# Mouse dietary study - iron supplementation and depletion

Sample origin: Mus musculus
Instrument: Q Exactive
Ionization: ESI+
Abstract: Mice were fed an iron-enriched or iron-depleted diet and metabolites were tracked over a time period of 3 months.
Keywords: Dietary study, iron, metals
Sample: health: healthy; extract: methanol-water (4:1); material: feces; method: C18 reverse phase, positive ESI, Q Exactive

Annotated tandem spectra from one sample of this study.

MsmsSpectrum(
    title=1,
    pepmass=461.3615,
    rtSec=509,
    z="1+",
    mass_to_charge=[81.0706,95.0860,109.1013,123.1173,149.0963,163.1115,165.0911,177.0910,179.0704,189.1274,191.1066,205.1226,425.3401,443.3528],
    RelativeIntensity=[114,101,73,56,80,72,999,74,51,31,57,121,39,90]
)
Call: Ion formula C29H49O4+; adduct and structure open.
Peak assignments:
443.3528 C29H47O3+ (loss of H2O)
205.1226 C13H17O2+
191.1066 C12H15O2+
179.0704 C10H11O3+
177.0910 C11H13O2+
165.0911 C10H13O2+
163.1115 C11H15O+
149.0963 C10H13O+
123.1173 C9H15+
109.1013 C8H13+
95.0860 C7H11+
81.0706 C6H9+

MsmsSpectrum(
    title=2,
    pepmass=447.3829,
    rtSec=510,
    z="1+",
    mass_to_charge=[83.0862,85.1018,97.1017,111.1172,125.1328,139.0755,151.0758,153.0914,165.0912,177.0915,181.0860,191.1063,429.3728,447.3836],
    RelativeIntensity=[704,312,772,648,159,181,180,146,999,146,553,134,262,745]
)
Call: Ion formula C29H51O3+; adduct and structure open. Likely class: Prenol lipids.
Peak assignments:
447.3836 precursor
429.3728 C29H49O2+ (loss of H2O)
191.1063 C12H15O2+
181.0860 C10H13O3+
177.0915 C11H13O2+
165.0912 C10H13O2+
153.0914 C9H13O2+
151.0758 C9H11O2+
139.0755 C8H11O2+
125.1328 C9H17+
111.1172 C8H15+
97.1017 C7H13+
85.1018 C6H13+
83.0862 C6H11+

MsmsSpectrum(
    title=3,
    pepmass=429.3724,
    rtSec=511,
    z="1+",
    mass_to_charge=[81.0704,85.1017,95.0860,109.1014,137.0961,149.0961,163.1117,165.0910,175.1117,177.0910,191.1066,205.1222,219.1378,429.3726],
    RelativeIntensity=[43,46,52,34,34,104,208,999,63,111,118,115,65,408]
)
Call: Ion formula C29H49O2+; adduct and structure open. Likely class: Prenol lipids.
Peak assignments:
429.3726 precursor
219.1378 C14H19O2+
205.1222 C13H17O2+
191.1066 C12H15O2+
177.0910 C11H13O2+
175.1117 C12H15O+
165.0910 C10H13O2+
163.1117 C11H15O+
149.0961 C10H13O+
95.0860 C7H11+
85.1017 C6H13+
81.0704 C6H9+

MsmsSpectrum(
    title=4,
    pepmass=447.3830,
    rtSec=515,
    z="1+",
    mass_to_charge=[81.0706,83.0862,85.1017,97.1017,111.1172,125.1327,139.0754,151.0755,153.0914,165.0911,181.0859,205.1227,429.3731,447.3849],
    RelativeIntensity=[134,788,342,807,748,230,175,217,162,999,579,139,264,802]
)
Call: Ion formula C29H51O3+; adduct and structure open. Likely class: Prenol lipids.
Peak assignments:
447.3849 precursor
429.3731 C29H49O2+ (loss of H2O)
205.1227 C13H17O2+
181.0859 C10H13O3+
165.0911 C10H13O2+
153.0914 C9H13O2+
151.0755 C9H11O2+
139.0754 C8H11O2+
125.1327 C9H17+
111.1172 C8H15+
97.1017 C7H13+
85.1017 C6H13+
83.0862 C6H11+
81.0706 C6H9+

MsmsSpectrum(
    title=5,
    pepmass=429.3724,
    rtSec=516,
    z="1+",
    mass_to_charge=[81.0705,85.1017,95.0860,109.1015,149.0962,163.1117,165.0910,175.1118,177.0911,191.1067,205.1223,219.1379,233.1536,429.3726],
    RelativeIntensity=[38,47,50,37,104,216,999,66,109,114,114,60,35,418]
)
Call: Ion formula C29H49O2+; adduct and structure open.
Peak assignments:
429.3726 precursor
219.1379 C14H19O2+
205.1223 C13H17O2+
191.1067 C12H15O2+
177.0911 C11H13O2+
175.1118 C12H15O+
165.0910 C10H13O2+
163.1117 C11H15O+
149.0962 C10H13O+
95.0860 C7H11+
85.1017 C6H13+

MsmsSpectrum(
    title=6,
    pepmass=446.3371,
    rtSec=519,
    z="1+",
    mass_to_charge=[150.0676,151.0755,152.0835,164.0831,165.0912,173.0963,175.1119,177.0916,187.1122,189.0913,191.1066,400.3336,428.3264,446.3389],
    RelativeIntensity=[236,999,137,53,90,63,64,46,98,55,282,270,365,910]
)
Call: Formula only (level 4): C26H43N3O3, [M+H]+.
Peak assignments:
446.3389 precursor
428.3264 C26H42N3O2+ (loss of H2O)
400.3336 C25H42N3O+ (loss of CH2O2)
191.1066 C12H15O2+
189.0913 C12H13O2+
187.1122 C13H15O+
177.0916 C11H13O2+
175.1119 C12H15O+
173.0963 C12H13O+
165.0912 C10H13O2+
152.0835 C9H12O2+•
151.0755 C9H11O2+
150.0676 C9H10O2+•

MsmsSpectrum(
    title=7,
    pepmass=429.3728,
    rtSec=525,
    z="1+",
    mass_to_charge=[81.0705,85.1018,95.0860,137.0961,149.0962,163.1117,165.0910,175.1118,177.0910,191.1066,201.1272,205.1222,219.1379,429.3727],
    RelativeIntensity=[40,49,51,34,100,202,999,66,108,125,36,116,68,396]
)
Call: Ion formula C29H49O2+; adduct and structure open.
Peak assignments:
429.3727 precursor
219.1379 C14H19O2+
205.1222 C13H17O2+
191.1066 C12H15O2+
177.0910 C11H13O2+
175.1118 C12H15O+
165.0910 C10H13O2+
163.1117 C11H15O+
149.0962 C10H13O+
95.0860 C7H11+
85.1018 C6H13+
81.0705 C6H9+

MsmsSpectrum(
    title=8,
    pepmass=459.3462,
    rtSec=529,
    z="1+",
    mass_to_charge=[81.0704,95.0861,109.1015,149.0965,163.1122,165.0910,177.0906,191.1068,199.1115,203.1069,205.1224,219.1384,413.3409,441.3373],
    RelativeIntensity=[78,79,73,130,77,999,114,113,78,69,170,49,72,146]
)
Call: Ion formula C29H47O4+; adduct and structure open.
Peak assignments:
441.3373 C29H45O3+ (loss of H2O)
413.3409 C28H45O2+ (loss of CH2O2)
219.1384 C14H19O2+
205.1224 C13H17O2+
203.1069 C13H15O2+
199.1115 C14H15O+
191.1068 C12H15O2+
177.0906 C11H13O2+
165.0910 C10H13O2+
163.1122 C11H15O+
149.0965 C10H13O+
109.1015 C8H13+
95.0861 C7H11+
81.0704 C6H9+
